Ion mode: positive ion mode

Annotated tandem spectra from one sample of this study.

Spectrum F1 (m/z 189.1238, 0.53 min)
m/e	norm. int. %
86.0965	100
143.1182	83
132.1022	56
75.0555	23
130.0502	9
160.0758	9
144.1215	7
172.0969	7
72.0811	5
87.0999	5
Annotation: Likely formula C8H16N2O3 ([M+H]+, ion C8H17N2O3+).
Possible structures for C8H16N2O3 [M+H]+ (probability): Gly-Ile, CCC(C)C(NC(=O)CN)C(=O)O, p=0.15; Gly-Leu, CC(C)CC(NC(=O)CN)C(=O)O, p=0.12; none of these, p=0.73
Annotated peaks: 72.0811 C4H10N+; 75.0555 C2H7N2O+; 86.0965 C5H12N+; 130.0502 C5H8NO3+ (loss of C3H9N); 132.1022 C6H14NO2+ (loss of C2H3NO); 143.1182 C7H15N2O+ (loss of CH2O2); 172.0969 C8H14NO3+ (loss of NH3)

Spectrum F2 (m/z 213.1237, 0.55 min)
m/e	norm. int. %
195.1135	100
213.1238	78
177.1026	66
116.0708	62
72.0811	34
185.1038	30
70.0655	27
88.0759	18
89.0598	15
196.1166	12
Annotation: Likely formula C10H16N2O3 ([M+H]+, ion C10H17N2O3+).
Possible structures for C10H16N2O3 [M+H]+ (probability): OCCc1cnc(CCO)c(CCO)n1 (in silico), p=0.16; none of these, p=0.84
Annotated peaks: 70.0655 C4H8N+; 72.0811 C4H10N+; 88.0759 C4H10NO+; 89.0598 C4H9O2+; 116.0708 C5H10NO2+ (loss of C5H7NO); 177.1026 C10H13N2O+ (loss of 2 H2O); 195.1135 C10H15N2O2+ (loss of H2O); 213.1238 C10H17N2O3+ precursor

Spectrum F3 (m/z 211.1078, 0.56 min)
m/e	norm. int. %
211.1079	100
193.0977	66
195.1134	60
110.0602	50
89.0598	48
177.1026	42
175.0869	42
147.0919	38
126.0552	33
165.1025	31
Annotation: The ion is C10H15N2O3+.
Annotated peaks: 89.0598 C4H9O2+; 110.0602 C6H8NO+; 126.0552 C6H8NO2+ (loss of C4H7NO); 147.0919 C9H11N2+ (loss of CH2O2 + H2O); 165.1025 C9H13N2O+ (loss of CH2O2); 175.0869 C10H11N2O+ (loss of 2 H2O); 193.0977 C10H13N2O2+ (loss of H2O); 211.1079 C10H15N2O3+ precursor

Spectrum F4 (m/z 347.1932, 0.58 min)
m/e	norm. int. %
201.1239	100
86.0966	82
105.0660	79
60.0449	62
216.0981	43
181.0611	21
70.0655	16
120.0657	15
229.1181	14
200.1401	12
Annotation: Likely formula C14H26N4O6 ([M+H]+, ion C14H27N4O6+).
Annotated peaks: 60.0449 C2H6NO+; 70.0655 C4H8N+; 86.0966 C5H12N+; 105.0660 C3H9N2O2+; 120.0657 C4H10NO3+; 181.0611 C8H9N2O3+; 200.1401 C9H18N3O2+; 201.1239 C9H17N2O3+; 216.0981 C8H14N3O4+; 229.1181 C10H17N2O4+

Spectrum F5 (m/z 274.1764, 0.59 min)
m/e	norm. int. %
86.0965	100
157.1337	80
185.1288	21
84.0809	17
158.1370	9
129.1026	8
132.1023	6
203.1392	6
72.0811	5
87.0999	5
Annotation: Likely formula C12H23N3O4 ([M+H]+, ion C12H24N3O4+). Likely class: Polypeptides.
Possible structures for C12H23N3O4 [M+H]+ (probability): Ile-Ala-Ala, CCC(C)C(N)C(=O)NC(C)C(=O)NC(C)C(=O)O, p=0.15; Leu-Ala-Ala, CC(C)CC(N)C(=O)NC(C)C(=O)NC(C)C(=O)O, p=0.11; none of these, p=0.74
Annotated peaks: 72.0811 C4H10N+; 84.0809 C5H10N+; 86.0965 C5H12N+; 129.1026 C6H13N2O+; 132.1023 C6H14NO2+; 157.1337 C8H17N2O+; 185.1288 C9H17N2O2+ (loss of C3H7NO2); 203.1392 C9H19N2O3+ (loss of C3H5NO)
